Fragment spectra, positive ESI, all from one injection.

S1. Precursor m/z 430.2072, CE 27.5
67.0549 7 C5H7+
71.0498 10 C4H7O+
79.0549 21 C6H7+
81.0706 9 C6H9+
85.0291 15 C4H5O2+
91.0545 22 C7H7+
93.0704 28 C7H9+
95.0495 8 C6H7O+
97.0287 13 C5H5O2+
97.0653 9 C6H9O+
99.0445 42 C5H7O2+
105.0703 42 C8H9+
107.0494 8 C7H7O+
107.0860 22 C8H11+
117.0702 13 C9H9+
119.0860 13 C9H11+
121.0650 25 C8H9O+
131.0855 19 C10H11+
133.1012 8 C10H13+
135.0802 9 C9H11O+
139.0751 7 C8H11O2+
143.0853 7 C11H11+
144.0933 8
145.0647 14 C10H9O+
145.1012 75 C11H13+
158.0728 15 C11H10O+•
159.0805 16 C11H11O+
159.1169 64 C12H15+
169.1012 11 C13H13+
173.0961 73 C12H13O+
187.1118 64 C13H15O+
197.0962 9 C14H13O+
205.1223 69 C13H17O2+
215.1066 100 C14H15O2+
233.1173 45 C14H17O3+ loss of C6H15NO6
251.1273 17 C14H19O4+ loss of C6H13NO5
ID: C20H32NO9+; most likely C20H28O9 as [M+NH4]+. No structure assigned. (p = 0.99).

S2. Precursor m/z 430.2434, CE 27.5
67.0551 17 C5H7+
69.0342 7 C4H5O+
70.0658 8 C4H8N+
81.0706 5 C6H9+
85.0290 9 C4H5O2+
85.0654 13 C5H9O+
93.0704 8 C7H9+
95.0860 77 C7H11+
105.0702 8 C8H9+
107.0860 15 C8H11+
108.0811 73 C7H10N+
113.0599 13 C6H9O2+
114.0556 7 C5H8NO2+
119.0858 19 C9H11+
121.1013 13 C9H13+
123.0441 5 C7H7O2+
123.0807 32 C8H11O+
133.1009 7 C10H13+
135.1167 17 C10H15+
147.1168 8 C11H15+
149.0961 31 C10H13O+
151.1484 5 C11H19+
161.0839 5
161.1322 11 C12H17+
163.1124 10 C11H15O+
165.1275 9 C11H17O+
176.1069 35 C11H14NO+
177.0546 5 C10H9O3+
189.1279 19 C13H17O+
207.1381 100 C13H19O2+
225.1481 10 C13H21O3+
232.1694 14 C15H22NO+ loss of C6H14O7
250.1801 37 C15H24NO2+ loss of C6H12O6
356.1678 5
412.2315 6
430.2430 8 precursor
ID: Ion formula C21H36NO8+; adduct and structure open. (p = 0.90).

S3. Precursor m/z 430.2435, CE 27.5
59.0499 8 C3H7O+
67.0549 8 C5H7+
69.9477 22
70.0658 23 C4H8N+
85.0292 23 C4H5O2+
91.0546 10 C7H7+
93.0705 12 C7H9+
95.0860 11 C7H11+
105.0703 21 C8H9+
107.0858 18 C8H11+
109.0650 14 C7H9O+
109.1011 11 C8H13+
112.0762 10 C6H10NO+
114.0554 12 C5H8NO2+
119.0857 31 C9H11+
121.1012 8 C9H13+
123.0442 27 C7H7O2+
123.0806 8 C8H11O+
124.0759 8 C7H10NO+
137.0961 91 C9H13O+
145.1014 12 C11H13+
147.1165 41 C11H15+
148.1120 8 C10H14N+
149.0960 9 C10H13O+
158.0813 11 C7H12NO3+
163.1112 8 C11H15O+
189.1272 43 C13H17O+
207.1381 100 C13H19O2+
220.1693 14 C14H22NO+
232.1695 19 C15H22NO+ loss of C6H14O7
250.1798 32 C15H24NO2+ loss of C6H12O6
251.1857 11
268.1911 9 C15H26NO3+ loss of C6H10O5
273.0764 11
412.2321 10 C21H34NO7+ loss of H2O
430.2463 11 precursor
ID: Tentative composition C21H36NO8+. (p = 0.63).

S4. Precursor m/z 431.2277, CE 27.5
55.0551 13 C4H7+
57.0344 21 C3H5O+
61.0293 50 C2H5O2+
67.0551 63 C5H7+
69.0343 26 C4H5O+
69.0707 20 C5H9+
73.0292 19 C3H5O2+
79.0549 33 C6H7+
81.0342 22 C5H5O+
81.0706 81 C6H9+
83.0499 10 C5H7O+
83.0862 16 C6H11+
85.0291 48 C4H5O2+
91.0395 26 C3H7O3+
91.0548 20 C7H7+
93.0704 62 C7H9+
95.0860 21 C7H11+
97.0289 42 C5H5O2+
97.0654 16 C6H9O+
99.0446 11 C5H7O2+
105.0705 11 C8H9+
107.0859 30 C8H11+
109.0287 10 C6H5O2+
117.0700 11 C9H9+
121.1014 22 C9H13+
127.0392 26 C6H7O3+
131.0856 14 C10H11+
133.1014 12 C10H13+
135.1170 12 C10H15+
149.1326 55 C11H17+
159.1169 24 C12H15+
177.1275 20 C12H17O+
195.1381 50 C12H19O2+
269.1749 100 C15H25O4+ loss of C6H10O5
311.1846 10 C17H27O5+ loss of C4H8O4
431.2229 12 precursor
ID: Ion formula C21H35O9+; adduct and structure open. (p = 0.95).

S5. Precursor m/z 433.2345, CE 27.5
55.0549 11 C4H7+
57.0341 5 C3H5O+
57.0705 5 C4H9+
67.0549 47 C5H7+
69.0704 9 C5H9+
79.0549 29 C6H7+
81.0705 57 C6H9+
91.0546 17 C7H7+
93.0703 46 C7H9+
95.0860 38 C7H11+
98.9845 100 H4O4P+
105.0702 17 C8H9+
107.0859 31 C8H11+
109.1013 17 C8H13+
116.9949 7
117.0702 8 C9H9+
119.0857 15 C9H11+
121.1013 30 C9H13+
123.1169 12 C9H15+
131.0859 15 C10H11+
133.1013 17 C10H13+
135.1167 20 C10H15+
145.1012 14 C11H13+
147.1168 11 C11H15+
149.1327 15 C11H17+
155.0104 22 C3H8O5P+
159.1166 10 C12H15+
163.1479 12 C12H19+
173.0208 17 C3H10O6P+
173.1322 8 C13H17+
187.1481 8 C14H19+
243.2108 23 C18H27+ loss of C3H11O7P
261.2211 72 C18H29O+ loss of C3H9O6P
317.2470 8
335.2580 55 C21H35O3+ loss of H3PO4
415.2237 10 C21H36O6P+ loss of H2O
ID: C21H38O7P+; most likely C21H37O7P as [M+H]+. No structure assigned. Likely class: Glycerophospholipids. (p = 0.92).

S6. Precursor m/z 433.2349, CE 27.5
55.0551 9 C4H7+
57.0344 10 C3H5O+
67.0550 45 C5H7+
69.0707 11 C5H9+
79.0549 29 C6H7+
81.0706 48 C6H9+
91.0548 13 C7H7+
93.0704 33 C7H9+
95.0860 41 C7H11+
98.9846 63 H4O4P+
105.0702 11 C8H9+
107.0859 23 C8H11+
109.1015 19 C8H13+
117.0699 5 C9H9+
119.0858 11 C9H11+
121.1014 20 C9H13+
123.1171 9 C9H15+
131.0857 10 C10H11+
133.1013 9 C10H13+
135.1168 14 C10H15+
145.1014 7 C11H13+
147.1167 7 C11H15+
149.1326 12 C11H17+
155.0099 8 C3H8O5P+
159.1172 8 C12H15+
161.1324 5 C12H17+
163.1482 8 C12H19+
173.0210 12 C3H10O6P+
173.1324 9 C13H17+
243.2106 14 C18H27+ loss of C3H11O7P
261.2213 45 C18H29O+ loss of C3H9O6P
317.2472 7
335.2579 100 C21H35O3+ loss of H3PO4
336.2615 5
ID: C21H38O7P+; most likely C21H37O7P as [M+H]+. No structure assigned. Likely class: Glycerophospholipids. (p = 0.92).

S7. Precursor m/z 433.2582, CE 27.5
55.0551 29 C4H7+
67.0550 34 C5H7+
69.0706 10 C5H9+
79.0548 41 C6H7+
81.0705 33 C6H9+
83.0862 14 C6H11+
91.0547 34 C7H7+
93.0703 27 C7H9+
95.0496 31 C6H7O+
95.0860 16 C7H11+
97.1016 19 C7H13+
105.0702 27 C8H9+
107.0494 14 C7H7O+
107.0859 24 C8H11+
109.1016 11 C8H13+
117.0701 14 C9H9+
119.0858 13 C9H11+
121.0649 15 C8H9O+
121.1014 15 C9H13+
125.0962 16 C8H13O+
129.0699 19 C10H9+
131.0491 12 C9H7O+
131.0855 23 C10H11+
133.1012 9 C10H13+
143.0856 12 C11H11+
145.0647 19 C10H9O+
145.1010 13 C11H13+
149.0960 20 C10H13O+
169.1012 10 C13H13+
171.1167 17 C13H15+
187.1116 10 C13H15O+
189.1275 13 C13H17O+
323.2008 19 C22H27O2+ loss of C3H10O4
341.2108 89 C22H29O3+ loss of C3H8O3
415.2467 45
433.2579 100 precursor
ID: Ion formula C25H37O6+; adduct and structure open. (p = 1.00).

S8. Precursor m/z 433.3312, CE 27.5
55.0550 29 C4H7+
57.0706 11 C4H9+
67.0550 19 C5H7+
69.0706 41 C5H9+
79.0549 9 C6H7+
81.0705 50 C6H9+
83.0496 15 C5H7O+
83.0862 18 C6H11+
93.0703 18 C7H9+
95.0860 43 C7H11+
97.1018 12 C7H13+
105.0705 14 C8H9+
107.0858 18 C8H11+
109.1015 19 C8H13+
111.0446 9 C6H7O2+
119.0858 15 C9H11+
121.1015 16 C9H13+
123.1174 12 C9H15+
125.0601 21 C7H9O2+
127.0390 17 C6H7O3+
133.1015 11 C10H13+
135.1165 14 C10H15+
137.0598 12 C8H9O2+
139.0390 41 C7H7O3+
141.0542 14 C7H9O3+
145.1013 12 C11H13+
147.1174 9 C11H15+
149.0965 9 C10H13O+
149.1325 8 C11H17+
151.0759 11 C9H11O2+
153.0546 19 C8H9O3+
165.0913 8 C10H13O2+
169.0497 18 C8H9O4+
271.0609 9
415.3210 95 C27H43O3+ loss of H2O
433.3322 100 precursor
ID: Ion formula C27H45O4+; adduct and structure open. (p = 0.97).

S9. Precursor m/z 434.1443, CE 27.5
74.0608 17 C3H8NO+
116.0709 7 C5H10NO2+
120.0657 13 C4H10NO3+
123.0442 100 C7H7O2+
135.0440 4 C8H7O2+
139.0390 15 C7H7O3+
144.0656 6 C6H10NO3+
147.0440 9 C9H7O2+
162.0761 17 C6H12NO4+
273.0756 38 C15H13O5+ loss of C6H11NO4
ID: C21H24NO9+; most likely C21H23NO9 as [M+H]+. No structure assigned. (p = 0.93).

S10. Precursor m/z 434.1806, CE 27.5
70.0659 5 C4H8N+
86.0606 31 C4H8NO+
94.0656 5 C6H8N+
100.0761 12 C5H10NO+
112.0761 12 C6H10NO+
123.0442 44 C7H7O2+
139.0389 12 C7H7O3+
141.0547 4 C7H9O3+
147.0439 15 C9H7O2+
149.0595 8 C9H9O2+
151.0392 7 C8H7O3+
153.0182 15 C7H5O4+
165.0548 14 C9H9O3+
173.0600 4 C11H9O2+
177.0546 100 C10H9O3+
191.0702 9 C11H11O3+
201.0546 7 C12H9O3+
219.0651 32 C12H11O4+
232.0969 11 C13H14NO3+
250.1075 42 C13H16NO4+ loss of C9H12O4
273.0755 4 C15H13O5+ loss of C7H15NO3
329.1018 23 C18H17O6+ loss of C4H11NO2
371.1125 4 C20H19O7+ loss of C2H9NO
384.1435 18 C21H22NO6+ loss of CH6O2
402.1545 48 C21H24NO7+ loss of CH4O
416.1702 35 C22H26NO7+ loss of H2O
434.1815 28 precursor
ID: Ion formula C22H28NO8+; adduct and structure open. (p = 1.00).

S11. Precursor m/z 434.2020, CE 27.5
57.0342 16 C3H5O+
61.0291 13 C2H5O2+
69.0342 33 C4H5O+
70.0659 41
71.0497 13 C4H7O+
73.0291 76 C3H5O2+
79.0547 11 C6H7+
81.0341 11 C5H5O+
85.0290 100 C4H5O2+
97.0288 63 C5H5O2+
105.0702 85 C8H9+
107.0494 26 C7H7O+
109.0287 13 C6H5O2+
115.0390 30 C5H7O3+
116.0708 47
117.0744 20
123.0441 31 C7H7O2+
127.0392 40 C6H7O3+
133.0496 35 C5H9O4+
139.0387 12 C7H7O3+
145.0494 48 C6H9O4+
153.0182 35 C7H5O4+
161.0594 21 C10H9O2+
163.0604 24 C6H11O5+
167.0704 19 C9H11O3+
181.0493 71 C9H9O4+
182.0527 41
189.0904 11 C12H13O2+
195.0291 14 C9H7O5+
209.1537 15 C13H21O2+
219.1013 10 C13H15O3+
221.0809 13 C12H13O4+
222.0843 16
259.0811 14 C11H15O7+ loss of C8H17NO3
279.1267 17
404.1417 87
ID: Ion formula C19H32NO10+; adduct and structure open. (p = 1.00).

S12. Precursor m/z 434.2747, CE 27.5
55.0551 17 C4H7+
69.0706 15 C5H9+
71.0498 39 C4H7O+
79.0549 21 C6H7+
81.0705 47 C6H9+
85.0291 23 C4H5O2+
91.0546 21 C7H7+
93.0703 43 C7H9+
95.0860 41 C7H11+
105.0702 48 C8H9+
107.0860 29 C8H11+
109.0652 13 C7H9O+
109.1014 22 C8H13+
119.0858 27 C9H11+
121.0285 31 C7H5O2+
121.1013 24 C9H13+
123.0440 26 C7H7O2+
125.0965 27 C8H13O+
127.0756 13 C7H11O2+
133.1013 88 C10H13+
135.1170 13 C10H15+
139.0395 22 C7H7O3+
143.1065 66 C8H15O2+
145.1010 17 C11H13+
147.1170 20 C11H15+
149.1321 26 C11H17+
153.0180 23 C7H5O4+
159.1168 17 C12H15+
167.1430 36 C11H19O+
181.0493 21 C9H9O4+
201.1643 24 C15H21+
219.1743 100 C15H23O+
237.1482 23 C14H21O3+ loss of C7H19NO5
237.1845 28 C15H25O2+ loss of C6H15NO6
285.0756 15
288.0584 14
ID: C21H40NO8+; most likely C21H36O8 as [M+NH4]+. No structure assigned. (p = 0.97).

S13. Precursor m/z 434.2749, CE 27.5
55.0549 11 C4H7+
67.0551 14 C5H7+
69.0342 11 C4H5O+
69.0705 12 C5H9+
71.0500 30 C4H7O+
79.0549 24 C6H7+
81.0706 46 C6H9+
85.0291 18 C4H5O2+
91.0548 29 C7H7+
93.0704 29 C7H9+
95.0857 22 C7H11+
99.0809 14 C6H11O+
105.0703 62 C8H9+
107.0494 12 C7H7O+
107.0860 35 C8H11+
109.1014 23 C8H13+
119.0858 25 C9H11+
121.0284 12 C7H5O2+
121.1015 25 C9H13+
123.0442 20 C7H7O2+
125.0964 40 C8H13O+
127.0754 10 C7H11O2+
127.1120 15 C8H15O+
131.0856 17 C10H11+
133.1012 100 C10H13+
143.1067 52 C8H15O2+
145.1010 27 C11H13+
147.1168 24 C11H15+
153.0181 18 C7H5O4+
159.1170 20 C12H15+
167.0699 11 C9H11O3+
167.1427 10 C11H19O+
181.0500 15 C9H9O4+
201.1640 25 C15H21+
219.1743 93 C15H23O+
237.1855 29 C15H25O2+ loss of C6H15NO6
ID: C21H40NO8+; most likely C21H36O8 as [M+NH4]+. No structure assigned. (p = 0.98).

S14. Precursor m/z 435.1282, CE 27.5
69.0343 5 C4H5O+
85.0290 12 C4H5O2+
97.0288 5 C5H5O2+
123.0442 100 C7H7O2+
147.0439 6 C9H7O2+
151.0389 4 C8H7O3+
163.0390 5 C9H7O3+
273.0755 48 C15H13O5+ loss of C6H10O5
435.1293 5 precursor
ID: Ion formula C21H23O10+; adduct and structure open. (p = 1.00).

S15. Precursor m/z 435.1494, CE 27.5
81.0341 4 C5H5O+
85.0290 6 C4H5O2+
109.0287 5 C6H5O2+
123.0443 10 C7H7O2+
127.0391 8 C6H7O3+
143.0339 5 C6H7O4+
153.0182 100 C7H5O4+
171.0287 12 C7H7O5+
315.0706 16 C13H15O9+ loss of C5H12O3
ID: C18H27O12+; most likely C18H26O12 as [M+H]+. No structure assigned. (p = 0.99).

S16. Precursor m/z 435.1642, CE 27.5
65.0394 8 C5H5+
69.0343 5 C4H5O+
79.0547 7 C6H7+
85.0290 7 C4H5O2+
91.0549 4 C7H7+
95.0498 4 C6H7O+
107.0496 17 C7H7O+
111.0444 5 C6H7O2+
117.0701 5 C9H9+
121.0286 5 C7H5O2+
123.0442 8 C7H7O2+
127.0391 5 C6H7O3+
135.0440 6 C8H7O2+
145.0648 9 C10H9O+
153.0182 8 C7H5O4+
159.0798 5 C11H11O+
161.0594 5 C10H9O2+
163.0393 5 C9H7O3+
167.0703 47 C9H11O3+
171.0654 7 C8H11O4+
172.0518 7
173.0604 6 C11H9O2+
181.0495 100 C9H9O4+
187.0749 8 C12H11O2+
201.0547 6 C12H9O3+
218.0576 5
219.1019 5 C13H15O3+
221.0793 7
233.0807 45 C13H13O4+
251.0919 5 C13H15O5+ loss of C9H12O4
263.0918 11 C14H15O5+ loss of C8H12O4
273.1222 8
273.1484 27 C17H21O3+ loss of C5H6O6
387.1441 8 C21H23O7+ loss of CH4O2
399.1449 7 C22H23O7+ loss of 2 H2O
417.1543 27 C22H25O8+ loss of H2O
ID: C22H27O9+; most likely C22H26O9 as [M+H]+. No structure assigned. (p = 0.98).
Possible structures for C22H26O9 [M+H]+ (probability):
  Ciwujiatone, COc1cc(C(=O)C2COC(c3cc(OC)c(O)c(OC)c3)C2CO)cc(OC)c1O, p=45%
  none of these, p=55%

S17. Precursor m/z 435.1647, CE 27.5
65.0394 7 C5H5+
69.0341 4 C4H5O+
79.0549 8 C6H7+
81.0340 4 C5H5O+
85.0291 6 C4H5O2+
95.0495 6 C6H7O+
107.0495 16 C7H7O+
117.0701 4 C9H9+
123.0443 6 C7H7O2+
127.0391 6 C6H7O3+
145.0647 8 C10H9O+
147.0442 5 C9H7O2+
161.0597 5 C10H9O2+
167.0703 48 C9H11O3+
171.0653 7 C8H11O4+
172.0517 7
173.0600 5 C11H9O2+
181.0494 100 C9H9O4+
187.0754 7 C12H11O2+
201.0546 7 C12H9O3+
205.0854 5 C12H13O3+
218.0569 6
219.1008 5 C13H15O3+
221.0807 7 C12H13O4+
233.0806 51 C13H13O4+
263.0915 13 C14H15O5+ loss of C8H12O4
387.1427 10
399.1422 8
417.1538 30 C22H25O8+ loss of H2O
ID: C22H27O9+; most likely C22H26O9 as [M+H]+. No structure assigned. Likely class: Furanoid lignans. (p = 0.99).
Possible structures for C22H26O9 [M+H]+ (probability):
  Ciwujiatone, COc1cc(C(=O)C2COC(c3cc(OC)c(O)c(OC)c3)C2CO)cc(OC)c1O, p=45%
  none of these, p=55%

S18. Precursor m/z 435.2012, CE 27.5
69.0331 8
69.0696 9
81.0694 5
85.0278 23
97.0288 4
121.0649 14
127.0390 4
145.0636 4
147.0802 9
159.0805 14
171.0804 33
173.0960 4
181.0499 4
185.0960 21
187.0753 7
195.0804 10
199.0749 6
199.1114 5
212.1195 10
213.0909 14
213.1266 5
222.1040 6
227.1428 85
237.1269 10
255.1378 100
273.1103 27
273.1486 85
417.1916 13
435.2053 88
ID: No annotation.

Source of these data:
Source given for the study: Vernicia fordii
Acquired on: Q Exactive
Dataset: Reference metabolome of Vernicia fordii, several tissues, redundant spectra removed
